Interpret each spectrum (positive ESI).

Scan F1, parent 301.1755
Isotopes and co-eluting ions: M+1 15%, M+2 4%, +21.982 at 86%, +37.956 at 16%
strong (>30%): 116.071 [C5H10NO2+] 158.118 [C8H16NO2+]
medium (5-30%): 232.006 70.065 [C4H8N+] 167.071 [C9H11O3+] 86.096 [C5H12N+] 283.202 254.121 255.113 180.078
weak (<5%): 283.102 241.086 144.080 [C10H10N+]
Call: C14H25N2O5+; most likely C14H24N2O5 as [M+H]+. No structure assigned. Class: Carboxylic acids and derivatives. Confidence 0.92. Elutes at 3.0 min. Energy setting: 30.
Candidates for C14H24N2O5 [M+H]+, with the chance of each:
14% CCC(C)C(NC(=O)C(C)O)C(=O)N1CCCC1C(=O)O (in silico)
86% not listed

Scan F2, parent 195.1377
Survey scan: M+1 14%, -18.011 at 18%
strong (>30%): 81.070 [C6H9+] 97.065 [C6H9O+] 195.138 [C12H19O2+ precursor] 135.117 [C10H15+] 83.049 [C5H7O+] 93.070 [C7H9+] 95.085 [C7H11+] 177.127 [C12H17O+] 67.054 [C5H7+] 149.132 [C11H17+]
medium (5-30%): 107.086 [C8H11+] 159.117 [C12H15+] 79.054 [C6H7+] 133.101 [C10H13+] 55.018 [C3H3O+] 71.049 [C4H7O+] 121.101 [C9H13+] 55.054 [C4H7+]
Call: Ion formula C12H19O2+; adduct and structure open. Confidence 1.00. Elutes at 3.0 min. Energy setting: 30.

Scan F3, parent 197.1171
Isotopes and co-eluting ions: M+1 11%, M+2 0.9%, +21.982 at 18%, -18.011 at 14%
strong (>30%): 197.117 [C11H17O3+ precursor] 179.107 [C11H15O2+] 135.117 [C10H15+]
medium (5-30%): 107.086 [C8H11+] 180.110 133.101 [C10H13+] 161.096 [C11H13O+] 136.120 93.070 [C7H9+] 162.100 134.105 108.089
weak (<5%): 151.112 [C10H15O+]
Call: Neutral formula C11H16O3 ([M+H]+); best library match Loliolide, SMILES CC1(C)CC(O)CC2(C)OC(=O)C=C12. Elutes at 3.0 min. Energy setting: 30.

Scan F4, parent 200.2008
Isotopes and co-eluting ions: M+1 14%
strong (>30%): 200.201 [C12H26NO+ precursor]
medium (5-30%): 88.076 [C4H10NO+] 159.092
weak (<5%): 102.091 [C5H12NO+] 70.065 [C4H8N+] 57.070 [C4H9+] 145.101 159.117 71.086 [C5H11+] 158.973 98.975 173.059 131.086 154.122 176.983 107.085 [C8H11+] 119.086 132.081
Call: Ion formula C12H26NO+; adduct and structure open. Confidence 0.95. Elutes at 3.0 min. Energy setting: 30.
Candidates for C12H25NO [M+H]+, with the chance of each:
14% 4-octylmorpholine, CCCCCCCCN1CCOCC1
10% Dodecanamide, CCCCCCCCCCCC(N)=O
3% 4-(5-methylheptyl)morpholine, CCC(C)CCCCN1CCOCC1
73% not listed

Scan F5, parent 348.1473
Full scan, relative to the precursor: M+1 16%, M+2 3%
strong (>30%): 122.027 [C3H8NO2S+] 348.148 [C15H26NO6S+ precursor] 312.127 [C15H22NO4S+] 191.107 [C12H15O2+] 227.128 [C12H19O4+] 209.117 [C12H17O3+] 163.112 [C11H15O+] 120.011 [C3H6NO2S+] 266.121 [C14H20NO2S+] 284.131 [C14H22NO3S+] 136.062 304.177
medium (5-30%): 302.142 [C14H24NO4S+] 330.139 76.022 [C2H6NS+] 145.101 [C11H13+] 107.049 [C7H7O+] 294.116 [C15H20NO3S+]
Call: C15H26NO6S+; most likely C15H25NO6S as [M+H]+. No structure assigned. Confidence 0.88. Elutes at 3.0 min. Energy setting: 30.
Candidates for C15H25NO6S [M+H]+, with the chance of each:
6% NC(CSC(C=CCCCCCCC(=O)O)CC(=O)O)C(=O)O (in silico)
4% NC(CSC1CC(=O)OC1CCCCCCCC(=O)O)C(=O)O (in silico)
90% not listed

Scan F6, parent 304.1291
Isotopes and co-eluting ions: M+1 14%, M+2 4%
strong (>30%): 286.119 [C15H16N3O3+] 256.108 [C14H14N3O2+] 304.129 [C15H18N3O4+ precursor]
medium (5-30%): 268.108 [C15H14N3O2+] 240.113 [C14H14N3O+] 287.122 227.105
weak (<5%): 257.112 176.143 [C12H18N+]
Call: Ion formula probably C15H18N3O4+. Confidence 0.84. Elutes at 2.9 min. Energy setting: 30.

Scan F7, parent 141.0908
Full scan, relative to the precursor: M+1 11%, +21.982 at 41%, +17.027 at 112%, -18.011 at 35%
strong (>30%): 97.065 [C6H9O+] 98.975
medium (5-30%): 141.091 [C8H13O2+ precursor] 95.085 [C7H11+] 116.986 81.070 [C6H9+] 123.081 [C8H11O+] 116.972 118.967 124.076 55.018 [C3H3O+]
weak (<5%): 56.965 117.022
Call: Ion formula C8H13O2+; adduct and structure open. Confidence 0.99. Elutes at 2.9 min. Energy setting: 30.

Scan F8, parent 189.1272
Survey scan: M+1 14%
strong (>30%): 189.127 [C13H17O+ precursor] 171.117 [C13H15+]
medium (5-30%): 156.093 [C12H12+•] 159.117 [C12H15+] 130.086 145.101 [C11H13+] 43.018 [C2H3O+] 84.081 147.117 [C11H15+]
weak (<5%): 146.060 60.081 170.060 119.085 [C9H11+] 174.104 147.080 [C10H11O+] 72.081 105.070 [C8H9+] 161.132 [C12H17+]
Call: Precursor ion composition C13H17O+; no structure assigned. Elutes at 2.9 min. Energy setting: 30.

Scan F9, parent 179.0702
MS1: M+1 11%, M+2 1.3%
strong (>30%): 179.070 [C10H11O3+ precursor] 147.044 [C9H7O2+] 161.060 [C10H9O2+]
medium (5-30%): 55.018 [C3H3O+] 133.101 119.049 [C8H7O+] 161.096 133.065 [C9H9O+] 105.070 [C8H9+] 107.085 91.054 [C7H7+] 137.060 [C8H9O2+]
weak (<5%): 119.085 93.070 [C7H9+] 95.049 [C6H7O+] 161.132 123.044 [C7H7O2+] 148.047
Call: Formula C10H10O3, ion [M+H]+. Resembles Coniferyl aldehyde (COc1cc(C=CC=O)ccc1O) but not peak for peak; possibly an isomer. Elutes at 3.1 min. Energy setting: 30.

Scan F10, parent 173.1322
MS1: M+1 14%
strong (>30%): 173.132 [C13H17+ precursor] 131.085 [C10H11+]
medium (5-30%): 62.060 145.101 [C11H13+] 156.175 57.070 [C4H9+] 158.109 [C12H14+•] 71.086 [C5H11+] 44.049 146.060
weak (<5%): 119.086 [C9H11+] 105.070 [C8H9+] 58.065 144.093 43.054 [C3H7+] 132.044 117.070 [C9H9+]
Call: Ion formula C13H17+; adduct and structure open. Confidence 0.96. Elutes at 3.0 min. Energy setting: 30.

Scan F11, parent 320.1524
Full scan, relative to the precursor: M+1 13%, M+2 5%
strong (>30%): 122.027 [C3H8NO2S+] 231.105 [C11H19O3S+] 181.122 [C11H17O2+] 320.150 [C14H26NO5S+ precursor]
medium (5-30%): 213.094 [C11H17O2S+] 135.117 [C10H15+] 153.127 [C10H17O+] 163.112 [C11H15O+] 76.021 [C2H6NS+] 274.147 [C13H24NO3S+] 199.133 [C11H19O3+] 302.140 93.070 [C7H9+] 107.086 [C8H11+]
weak (<5%): 145.101 [C11H13+]
Call: C14H26NO5S+; most likely C14H25NO5S as [M+H]+. No structure assigned. Class: Carboxylic acids and derivatives. Confidence 0.99. Elutes at 3.0 min. Energy setting: 30.
Candidates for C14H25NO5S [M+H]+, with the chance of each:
8% NC(CSC(CC=O)CCCCCCCC(=O)O)C(=O)O (in silico)
5% NC(CSCCC(=O)CCCCCCCC(=O)O)C(=O)O (in silico)
87% not listed

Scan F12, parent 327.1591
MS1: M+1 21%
strong (>30%): 137.060 [C8H9O2+] 163.075 [C10H11O2+] 133.065 [C9H9O+]
medium (5-30%): 295.133 [C19H19O3+] 327.162 [C20H23O4+ precursor] 151.075 [C9H11O2+] 131.049 [C9H7O+] 121.065 [C8H9O+] 135.080 [C9H11O+] 145.065 [C10H9O+] 263.107 [C18H15O2+]
weak (<5%): 164.079 175.075 [C11H11O2+]
Call: Ion formula C20H23O4+; adduct and structure open. May be an in-source fragment. Confidence 1.00. Elutes at 3.1 min. Energy setting: 30.

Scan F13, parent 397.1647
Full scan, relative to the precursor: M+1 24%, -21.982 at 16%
strong (>30%): 397.163 [C23H25O6+ precursor] 273.112 [C16H17O4+] 137.060 [C8H9O2+]
medium (5-30%): 354.146 [C21H22O5+•] 243.102 [C15H15O3+] 213.091 [C14H13O2+] 351.122 [C21H19O5+] 379.154 [C23H23O5+] 136.062 151.075 [C9H11O2+] 225.091 [C15H13O2+] 335.128 [C21H19O4+] 161.060 [C10H9O2+] 307.096 [C19H15O4+] 349.144 [C22H21O4+] 274.117 308.104 199.075 [C13H11O2+]
Call: Ion formula C23H25O6+; adduct and structure open. Confidence 0.98. Elutes at 3.1 min. Energy setting: 30.

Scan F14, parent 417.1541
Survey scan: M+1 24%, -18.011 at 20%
strong (>30%): 167.070 [C9H11O3+] 417.155 [C22H25O8+ precursor]
medium (5-30%): 173.060 [C11H9O2+] 387.144 [C21H23O7+] 181.049 [C9H9O4+] 233.081 [C13H13O4+] 235.096 [C13H15O4+] 205.086 [C12H13O3+]
weak (<5%): 168.074
Call: Ion formula C22H25O8+; adduct and structure open. Confidence 0.99. Elutes at 3.0 min. Energy setting: 30.
Candidates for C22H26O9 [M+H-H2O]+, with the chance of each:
34% Ciwujiatone, COc1cc(C(=O)C2COC(c3cc(OC)c(O)c(OC)c3)C2CO)cc(OC)c1O
66% not listed

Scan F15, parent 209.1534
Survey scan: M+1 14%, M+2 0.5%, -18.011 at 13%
strong (>30%): 167.143 [C11H19O+] 83.049 [C5H7O+] 209.154 [C13H21O2+ precursor] 151.112 [C10H15O+] 55.054 [C4H7+] 83.085 [C6H11+]
medium (5-30%): 109.101 [C8H13+] 125.096 [C8H13O+] 133.101 [C10H13+] 107.085 [C8H11+] 153.091 [C9H13O2+] 109.065 [C7H9O+] 149.060 95.049 [C6H7O+] 149.132 [C11H17+] 121.101 [C9H13+] 123.117 [C9H15+] 191.143 [C13H19O+]
Call: Ion formula C13H21O2+; adduct and structure open. Confidence 1.00. Elutes at 3.0 min. Energy setting: 30.

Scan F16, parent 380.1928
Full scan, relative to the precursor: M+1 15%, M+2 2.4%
strong (>30%): 152.057 [C5H6N5O+] 362.182 [C17H24N5O4+] 380.193 [C17H26N5O5+ precursor]
medium (5-30%): 256.081 124.076 [C7H10NO+] 363.185
Call: Ion formula probably C17H26N5O5+. Confidence 0.79. Elutes at 2.9 min. Energy setting: 30.

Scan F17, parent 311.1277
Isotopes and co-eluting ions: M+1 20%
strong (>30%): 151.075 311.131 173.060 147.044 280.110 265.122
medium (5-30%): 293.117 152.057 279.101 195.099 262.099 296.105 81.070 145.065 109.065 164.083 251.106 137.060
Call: Unassigned. Elutes at 3.1 min. Energy setting: 30.

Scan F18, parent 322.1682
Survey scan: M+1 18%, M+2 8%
strong (>30%): 147.117 [C11H15+] 165.127 [C11H17O+] 183.138 [C11H19O2+] 215.110 [C11H19O2S+] 81.070 [C6H9+] 85.065 [C5H9O+] 70.065 [C4H8N+] 71.049 [C4H7O+] 322.166 [C14H28NO5S+ precursor]
medium (5-30%): 305.141 [C14H25O5S+] 304.155 83.085 [C6H11+] 123.117 [C9H15+] 132.084 [C6H14NS+] 177.055 [C10H9O3+] 121.101 [C9H13+] 122.027 [C3H8NO2S+] 144.065 [C6H10NO3+]
Call: C14H28NO5S+; most likely C14H27NO5S as [M+H]+. No structure assigned. Class: Carboxylic acids and derivatives. Confidence 0.96. Elutes at 3.0 min. Energy setting: 30.

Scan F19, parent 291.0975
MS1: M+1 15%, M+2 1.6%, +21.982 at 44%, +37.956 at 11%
strong (>30%): 245.092 [C13H13N2O3+] 130.065 [C9H8N+] 227.081 [C13H11N2O2+] 159.092 [C10H11N2+] 188.071 [C11H10NO2+] 246.095
medium (5-30%): 228.085 185.070 [C11H9N2O+] 201.102 [C12H13N2O+] 189.074 170.060 [C11H8NO+] 269.011 131.069 184.076 [C12H10NO+] 160.095 225.021 273.087 [C14H13N2O4+] 146.060 [C9H8NO+]
Call: Ion formula C14H15N2O5+; adduct and structure open. Confidence 1.00. Elutes at 2.9 min. Energy setting: 30.

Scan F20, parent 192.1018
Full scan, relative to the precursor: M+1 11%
strong (>30%): 120.081 [C8H10N+]
weak (<5%): 192.102 [C11H14NO2+ precursor]
Call: Ion formula C11H14NO2+; adduct and structure open. May be an in-source fragment. Confidence 0.95. Elutes at 3.0 min. Energy setting: 30.

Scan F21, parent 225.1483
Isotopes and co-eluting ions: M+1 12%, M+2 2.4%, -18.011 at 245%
strong (>30%): 85.028 [C4H5O2+] 123.117 [C9H15+] 207.138 [C13H19O2+] 225.149 [C13H21O3+ precursor] 113.021
medium (5-30%): 179.070 149.096 [C10H13O+] 107.086 [C8H11+] 121.101 [C9H13+] 167.071 [C9H11O3+] 137.096 [C9H13O+] 109.101 [C8H13+] 97.065 [C6H9O+] 189.127 [C13H17O+] 147.117 [C11H15+] 163.112 [C11H15O+] 151.112 [C10H15O+] 151.076 [C9H11O2+]
Call: Ion formula C13H21O3+; adduct and structure open. Confidence 1.00. Elutes at 2.9 min. Energy setting: 30.

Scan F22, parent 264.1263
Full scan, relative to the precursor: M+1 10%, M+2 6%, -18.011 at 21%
strong (>30%): 83.085 [C6H11+] 143.107 [C8H15O2+]
medium (5-30%): 55.054 [C4H7+] 264.125 [C11H22NO4S+ precursor] 121.065 [C8H9O+]
weak (<5%): 88.039 [C3H6NO2+]
Call: Ion formula C11H22NO4S+; adduct and structure open. Confidence 1.00. Elutes at 2.9 min. Energy setting: 30.

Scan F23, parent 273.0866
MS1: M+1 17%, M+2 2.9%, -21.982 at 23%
strong (>30%): 245.092 [C13H13N2O3+] 227.082 [C13H11N2O2+] 255.065 159.092 [C10H11N2+] 185.071 [C11H9N2O+] 256.069
medium (5-30%): 187.087 [C11H11N2O+] 170.060 [C11H8NO+] 273.087 [C14H13N2O4+ precursor] 184.076 [C12H10NO+] 200.070 [C12H10NO2+] 201.102 [C12H13N2O+] 130.065 [C9H8N+] 231.076 [C12H11N2O3+] 152.057 169.076 [C11H9N2+] 246.096 76.039 [C2H6NO2+]
Call: Ion formula C14H13N2O4+; adduct and structure open. Confidence 0.96. Elutes at 3.0 min. Energy setting: 30.

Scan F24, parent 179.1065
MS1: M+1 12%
strong (>30%): 179.107 [C11H15O2+ precursor]
medium (5-30%): 133.101 [C10H13+] 161.096 [C11H13O+] 107.086 [C8H11+] 147.044 93.070 [C7H9+]
weak (<5%): 105.070 [C8H9+] 119.086 [C9H11+] 91.054 [C7H7+] 121.065 [C8H9O+] 135.117 [C10H15+] 119.049 [C8H7O+] 161.132 151.112 [C10H15O+] 95.049 [C6H7O+] 137.060 [C8H9O2+] 109.101 [C8H13+] 161.060
Call: Ion formula C11H15O2+; adduct and structure open. May be an in-source fragment. Confidence 1.00. Elutes at 3.0 min. Energy setting: 30.

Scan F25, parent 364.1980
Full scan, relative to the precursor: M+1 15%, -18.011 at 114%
strong (>30%): 136.062 [C5H6N5+] 364.198 [C17H26N5O4+ precursor]
medium (5-30%): 346.188 [C17H24N5O3+] 137.046 [C5H5N4O+] 211.133 [C12H19O3+]
Call: Ion formula probably C17H26N5O4+. Confidence 0.66. Elutes at 3.1 min. Energy setting: 30.

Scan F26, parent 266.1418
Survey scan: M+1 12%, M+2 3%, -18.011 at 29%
strong (>30%): 88.039 [C3H6NO2+] 161.099 [C8H17OS+]
medium (5-30%): 69.070 [C5H9+] 266.142 [C11H24NO4S+ precursor] 83.085 [C6H11+]
weak (<5%): 120.081 [C8H10N+] 138.022 [C3H8NO3S+] 248.130
Call: C11H24NO4S+; most likely C11H23NO4S as [M+H]+. No structure assigned. Confidence 0.98. Elutes at 3.0 min. Energy setting: 30.

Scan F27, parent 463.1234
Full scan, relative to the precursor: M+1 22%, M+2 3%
strong (>30%): 343.081 [C18H15O7+] 313.071 [C17H13O6+] 367.081 [C20H15O7+] 427.102 [C22H19O9+] 409.092 [C22H17O8+]
medium (5-30%): 397.092 [C21H17O8+] 445.111 353.102 [C20H17O6+] 379.081 [C21H15O7+] 391.081 [C22H15O7+] 344.085 314.074 339.088 136.062 368.085 381.097 [C21H17O7+] 325.070 [C18H13O6+] 301.071 [C16H13O6+]
Call: Ion formula C22H23O11+; adduct and structure open. Confidence 1.00. Elutes at 3.0 min. Energy setting: 30.

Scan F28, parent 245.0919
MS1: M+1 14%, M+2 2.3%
strong (>30%): 159.092 [C10H11N2+] 245.092 [C13H13N2O3+ precursor] 227.082 [C13H11N2O2+] 185.071 [C11H9N2O+]
medium (5-30%): 201.102 [C12H13N2O+] 184.076 [C12H10NO+] 86.096 132.081 [C9H10N+] 200.071 [C12H10NO2+] 199.087 [C12H11N2O+] 160.095 160.076 [C10H10NO+] 126.128 196.133
weak (<5%): 228.085 158.084 170.060 [C11H8NO+]
Call: Ion formula C13H13N2O3+; adduct and structure open. May be an in-source fragment. Confidence 1.00. Elutes at 2.9 min. Energy setting: 30.

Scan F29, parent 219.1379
strong (>30%): 189.091 [C12H13O2+] 201.091 219.138 [C14H19O2+ precursor] 174.067
medium (5-30%): 159.081 [C11H11O+] 131.086 [C10H11+] 159.117 [C12H15+] 157.065 [C11H9O+] 141.070 [C11H9+] 201.127 [C14H17O+] 169.064 175.075 [C11H11O2+] 191.107 [C12H15O2+] 129.070 [C10H9+] 186.068 190.094 133.101 [C10H13+] 173.133 [C13H17+]
Call: Ion formula C14H19O2+; adduct and structure open. Confidence 0.93. Elutes at 3.1 min. Energy setting: 30.

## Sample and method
Sample origin: Medicago sativa (alfalfa silage)
Acquired on: Thermo Orbitrap Exploris 120
Method: positive mode
Treatment: no inoculation (water spray control)
Material: alfalfa silage
Sample metadata: chromatography: Reversed phase; Phenomenex Kinetex HILIC (50 x 2.1 mm, 2.6 μm); factor: No inoculation; sample source: CK Silage
Data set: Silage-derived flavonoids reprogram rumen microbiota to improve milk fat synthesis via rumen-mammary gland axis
